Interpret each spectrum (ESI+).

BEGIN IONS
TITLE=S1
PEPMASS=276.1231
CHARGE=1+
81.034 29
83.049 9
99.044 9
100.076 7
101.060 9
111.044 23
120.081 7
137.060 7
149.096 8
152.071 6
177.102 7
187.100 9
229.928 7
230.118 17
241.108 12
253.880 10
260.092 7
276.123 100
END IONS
Composition C15H18NO4+; not identified further. Confidence 0.99. Retention 1.7 min.
Peaks:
- 276.123 = C15H18NO4+ (precursor)
- 260.092 = C14H14NO4+ (loss of CH4)
- 230.118 = C14H16NO2+ (loss of CH2O2)
- 187.100 = C12H13NO+•
- 152.071 = C8H10NO2+ (loss of C7H8O2)
- 149.096 = C10H13O+ (loss of C5H5NO3)
- 137.060 = C8H9O2+ (loss of C7H9NO2)
- 120.081 = C8H10N+ (loss of C7H8O4)
- 111.044 = C6H7O2+ (loss of C9H11NO2)
- 101.060 = C5H9O2+ (loss of C10H9NO2)
- 100.076 = C5H10NO+ (loss of C10H8O3)
- 99.044 = C5H7O2+ (loss of C10H11NO2)
- 83.049 = C5H7O+ (loss of C10H11NO3)
- 81.034 = C5H5O+ (loss of C10H13NO3)

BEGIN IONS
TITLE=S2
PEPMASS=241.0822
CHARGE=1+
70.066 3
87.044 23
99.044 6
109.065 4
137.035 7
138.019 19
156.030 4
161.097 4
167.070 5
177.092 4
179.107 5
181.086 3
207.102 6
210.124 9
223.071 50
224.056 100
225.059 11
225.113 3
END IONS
Ion C10H13N2O5+, likely [M+H]+ of C10H12N2O5; structure open. Confidence 0.84. Retention 1.8 min.
Peaks:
- 224.056 = C10H10NO5+ (loss of NH3)
- 223.071 = C10H11N2O4+ (loss of H2O)
- 167.070 = C9H11O3+ (loss of CH2N2O2)
- 156.030 = C6H6NO4+ (loss of C4H7NO)
- 138.019 = C6H4NO3+ (loss of C4H9NO2)
- 137.035 = C6H5N2O2+ (loss of C4H8O3)
- 99.044 = C5H7O2+ (loss of C5H6N2O3)
- 87.044 = C4H7O2+ (loss of C6H6N2O3)

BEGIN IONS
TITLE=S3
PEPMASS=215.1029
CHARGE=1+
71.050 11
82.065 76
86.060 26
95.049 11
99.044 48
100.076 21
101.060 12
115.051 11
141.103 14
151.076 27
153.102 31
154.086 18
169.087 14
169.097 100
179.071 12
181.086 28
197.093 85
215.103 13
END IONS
Ion C9H15N2O4+, likely [M+H]+ of C9H14N2O4; structure open. Confidence 0.86. Retention 1.8 min.
Peaks:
- 215.103 = C9H15N2O4+ (precursor)
- 197.093 = C9H13N2O3+ (loss of H2O)
- 169.097 = C8H13N2O2+ (loss of CH2O2)
- 154.086 = C8H12NO2+ (loss of CH3NO2)
- 153.102 = C8H13N2O+ (loss of CH2O3)
- 141.103 = C7H13N2O+ (loss of C2H2O3)
- 115.051 = C4H7N2O2+ (loss of C5H8O2)
- 101.060 = C5H9O2+ (loss of C4H6N2O2)
- 100.076 = C5H10NO+ (loss of C4H5NO3)
- 99.044 = C5H7O2+ (loss of C4H8N2O2)
- 95.049 = C6H7O+ (loss of C3H8N2O3)
- 86.060 = C4H8NO+ (loss of C5H7NO3)
- 82.065 = C5H8N+ (loss of C4H7NO4)
- 71.050 = C4H7O+ (loss of C5H8N2O3)

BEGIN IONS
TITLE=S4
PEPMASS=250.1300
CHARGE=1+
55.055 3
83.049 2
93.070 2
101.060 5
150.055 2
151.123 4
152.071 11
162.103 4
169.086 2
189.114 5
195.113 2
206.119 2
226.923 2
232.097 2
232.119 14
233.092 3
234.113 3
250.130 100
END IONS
Tentative composition C11H16N5O2+. Confidence 0.63. Retention 1.9 min.
Peaks:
- 250.130 = C11H16N5O2+ (precursor)
- 232.119 = C11H14N5O+ (loss of H2O)
- 195.113 = C10H15N2O2+ (loss of CHN3)
- 189.114 = C10H13N4+ (loss of CH3NO2)
- 162.103 = C9H12N3+ (loss of C2H4N2O2)
- 152.071 = C8H10NO2+ (loss of C3H6N4)
- 151.123 = C9H15N2+ (loss of C2HN3O2)
- 150.055 = C8H8NO2+ (loss of C3H8N4)
- 101.060 = C5H9O2+ (loss of C6H7N5)
- 93.070 = C7H9+ (loss of C4H7N5O2)
- 83.049 = C5H7O+ (loss of C6H9N5O)
- 55.055 = C4H7+ (loss of C7H9N5O2)

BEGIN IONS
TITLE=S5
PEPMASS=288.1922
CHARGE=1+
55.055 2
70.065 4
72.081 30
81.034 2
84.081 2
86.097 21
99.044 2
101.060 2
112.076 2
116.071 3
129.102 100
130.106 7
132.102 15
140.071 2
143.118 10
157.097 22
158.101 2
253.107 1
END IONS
Level 3: related to the [M+H]+ ion of ValylIsoleucine, CCC(C)C(NC(=O)C(N)C(C)C)C(=O)O, with +C2H3NO (+57.0215 Da). (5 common, 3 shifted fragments) So [M+H]+ of C13H25N3O4. The scaffold is a hypothesis. Retention 2.2 min.
Peaks:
- 143.118 = C7H15N2O+ (loss of C6H11NO3)
- 132.102 = C6H14NO2+ (loss of C7H12N2O2)
- 129.102 = C6H13N2O+ (loss of C7H13NO3)
- 116.071 = C5H10NO2+ (loss of C8H16N2O2)
- 112.076 = C6H10NO+ (loss of C7H16N2O3)
- 86.097 = C5H12N+
- 84.081 = C5H10N+
- 72.081 = C4H10N+
- 70.065 = C4H8N+
- 55.055 = C4H7+

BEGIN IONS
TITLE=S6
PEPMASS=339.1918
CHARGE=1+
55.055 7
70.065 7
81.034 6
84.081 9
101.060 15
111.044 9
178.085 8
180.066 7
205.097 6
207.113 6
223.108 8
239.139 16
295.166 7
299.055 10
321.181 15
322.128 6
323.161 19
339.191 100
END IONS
Tentative composition C17H27N2O5+. Confidence 0.80. Retention 2.2 min.
Peaks:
- 339.191 = C17H27N2O5+ (precursor)
- 323.161 = C16H23N2O5+ (loss of CH4)
- 321.181 = C17H25N2O4+ (loss of H2O)
- 295.166 = C15H23N2O4+ (loss of C2H4O)
- 239.139 = C12H19N2O3+ (loss of C5H8O2)
- 223.108 = C11H15N2O3+ (loss of C6H12O2)
- 207.113 = C11H15N2O2+ (loss of C6H12O3)
- 205.097 = C11H13N2O2+ (loss of C6H14O3)
- 180.066 = C9H10NO3+ (loss of C8H17NO2)
- 111.044 = C6H7O2+
- 101.060 = C5H9O2+
- 84.081 = C5H10N+
- 81.034 = C5H5O+
- 70.065 = C4H8N+
- 55.055 = C4H7+

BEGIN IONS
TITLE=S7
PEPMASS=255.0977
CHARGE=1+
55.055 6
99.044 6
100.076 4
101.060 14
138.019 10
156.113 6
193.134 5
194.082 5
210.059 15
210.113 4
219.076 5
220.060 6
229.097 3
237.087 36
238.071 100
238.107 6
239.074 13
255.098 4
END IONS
Composition C11H15N2O5+; not identified further. Confidence 1.00. Retention 2.3 min.
Peaks:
- 255.098 = C11H15N2O5+ (precursor)
- 238.071 = C11H12NO5+ (loss of NH3)
- 237.087 = C11H13N2O4+ (loss of H2O)
- 220.060 = C11H10NO4+ (loss of H2O + NH3)
- 219.076 = C11H11N2O3+ (loss of 2 H2O)
- 194.082 = C10H12NO3+ (loss of CH3NO2)
- 138.019 = C6H4NO3+ (loss of C5H11NO2)
- 101.060 = C5H9O2+ (loss of C6H6N2O3)
- 100.076 = C5H10NO+ (loss of C6H5NO4)
- 99.044 = C5H7O2+ (loss of C6H8N2O3)
- 55.055 = C4H7+

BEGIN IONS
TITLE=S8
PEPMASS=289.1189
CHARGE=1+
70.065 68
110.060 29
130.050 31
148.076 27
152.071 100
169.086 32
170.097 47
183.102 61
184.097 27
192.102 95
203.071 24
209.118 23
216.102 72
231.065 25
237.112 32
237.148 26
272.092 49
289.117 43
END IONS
Ion C15H17N2O4+, likely [M+H]+ of C15H16N2O4; structure open. Confidence 0.77. Retention 2.4 min.
Candidates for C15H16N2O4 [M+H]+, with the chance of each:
- O=C(O)CCC1NC(C(=O)O)Cc2c1[nH]c1ccccc21: 0.12
- not listed: 0.88
Peaks:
- 289.117 = C15H17N2O4+ (precursor)
- 272.092 = C15H14NO4+ (loss of NH3)
- 231.065 = C13H11O4+ (loss of C2H6N2)
- 216.102 = C13H14NO2+ (loss of C2H3NO2)
- 203.071 = C12H11O3+ (loss of C3H6N2O)
- 192.102 = C11H14NO2+ (loss of C4H3NO2)
- 184.097 = C9H14NO3+ (loss of C6H3NO)
- 170.097 = C12H12N+ (loss of C3H5NO4)
- 169.086 = C9H13O3+ (loss of C6H4N2O)
- 152.071 = C8H10NO2+ (loss of C7H7NO2)
- 148.076 = C9H10NO+ (loss of C6H7NO3)
- 130.050 = C5H8NO3+ (loss of C10H9NO)
- 110.060 = C6H8NO+ (loss of C9H9NO3)
- 70.065 = C4H8N+

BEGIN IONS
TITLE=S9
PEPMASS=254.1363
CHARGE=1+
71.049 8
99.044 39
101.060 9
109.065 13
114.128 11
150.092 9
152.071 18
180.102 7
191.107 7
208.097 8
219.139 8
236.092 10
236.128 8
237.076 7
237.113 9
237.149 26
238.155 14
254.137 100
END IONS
Composition C11H21NNaO4+; not identified further. Another ion of the same compound would help confirm this. Confidence 0.96. Retention 2.5 min.
Peaks:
- 254.137 = C11H21NNaO4+ (precursor)
- 180.102 = C10H14NO2+ (loss of CH7NaO2)
- 152.071 = C8H10NO2+ (loss of C3H11NaO2)
- 150.092 = C9H12NO+ (loss of C2H9NaO3)
- 114.128 = C7H16N+ (loss of C4H5NaO4)
- 109.065 = C7H9O+ (loss of C4H12NNaO3)
- 101.060 = C5H9O2+ (loss of C6H12NNaO2)
- 99.044 = C5H7O2+ (loss of C6H14NNaO2)
- 71.049 = C4H7O+ (loss of C7H14NNaO3)

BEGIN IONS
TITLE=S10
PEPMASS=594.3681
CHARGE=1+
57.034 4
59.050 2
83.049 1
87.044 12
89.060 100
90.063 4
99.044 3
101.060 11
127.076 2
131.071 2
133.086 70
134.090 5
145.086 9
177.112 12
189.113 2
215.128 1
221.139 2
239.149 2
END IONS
Ion C25H56NO14+, likely [M+NH4]+ of C25H52O14; structure open. Class: Glycerolipids. Confidence 0.97. Retention 2.6 min.
Candidates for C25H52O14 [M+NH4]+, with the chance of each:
- OCCOCCOCCOCCOCCOCCOCC(O)COCCOCCOCCOCCOCCO (in silico): 0.07
- OCCOCCOCCOCCOCCOCCOCCOCCOCCOCCOCCOCC(O)CO (in silico): 0.05
- COC(O)COCCOCCOCCOCCOCCOCCOCCOCCOCCOCCOCCO: 0.04
- OCCOCCOCCOCCOCCOCCOCCOCC(O)COCCOCCOCCOCCO (in silico): 0.03
- not listed: 0.81
Peaks:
- 177.112 = C8H17O4+
- 145.086 = C7H13O3+
- 133.086 = C6H13O3+
- 101.060 = C5H9O2+
- 89.060 = C4H9O2+
- 87.044 = C4H7O2+

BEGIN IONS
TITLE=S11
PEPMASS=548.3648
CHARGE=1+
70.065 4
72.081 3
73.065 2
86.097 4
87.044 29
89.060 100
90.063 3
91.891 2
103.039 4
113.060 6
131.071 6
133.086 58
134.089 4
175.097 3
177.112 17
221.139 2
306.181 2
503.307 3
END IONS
Ion C24H54NO12+, likely [M+NH4]+ of C24H50O12; structure open. Class: Organooxygen compounds. Confidence 0.92. Retention 2.7 min.
Candidates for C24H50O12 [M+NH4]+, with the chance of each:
- CCOCCOCCOCCOCCOCCOCCOCCOCCOCCOCCOCCO (in silico): 0.13
- not listed: 0.87
Peaks:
- 177.112 = C8H17O4+
- 133.086 = C6H13O3+
- 131.071 = C6H11O3+
- 113.060 = C6H9O2+
- 103.039 = C4H7O3+
- 89.060 = C4H9O2+
- 87.044 = C4H7O2+

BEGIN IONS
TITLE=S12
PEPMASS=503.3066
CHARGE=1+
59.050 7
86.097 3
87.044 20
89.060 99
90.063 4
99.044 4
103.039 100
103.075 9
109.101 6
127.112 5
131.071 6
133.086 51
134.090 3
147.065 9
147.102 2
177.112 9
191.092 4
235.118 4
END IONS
[M+H]+ of C22H46O12: undecaethylene glycol, OCCOCCOCCOCCOCCOCCOCCOCCOCCOCCOCCO. Class: Organooxygen compounds. Confidence 0.96. Retention 2.7 min.
Candidates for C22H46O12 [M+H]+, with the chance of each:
- undecaethylene glycol, OCCOCCOCCOCCOCCOCCOCCOCCOCCOCCOCCO: 0.96
- not listed: 0.04
Peaks:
- 177.112 = C8H17O4+
- 147.065 = C6H11O4+
- 133.086 = C6H13O3+
- 131.071 = C6H11O3+
- 127.112 = C8H15O+
- 109.101 = C8H13+
- 103.075 = C5H11O2+
- 103.039 = C4H7O3+
- 99.044 = C5H7O2+
- 89.060 = C4H9O2+
- 87.044 = C4H7O2+
- 59.050 = C3H7O+

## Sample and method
Organism: Homo sapiens
Mass spectrometer: Q Exactive
Study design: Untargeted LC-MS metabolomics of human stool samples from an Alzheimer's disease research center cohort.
Sample metadata: material: stool
Data set: U19 Stanford ADRC Samples
Keywords: metabolomics, stool samples
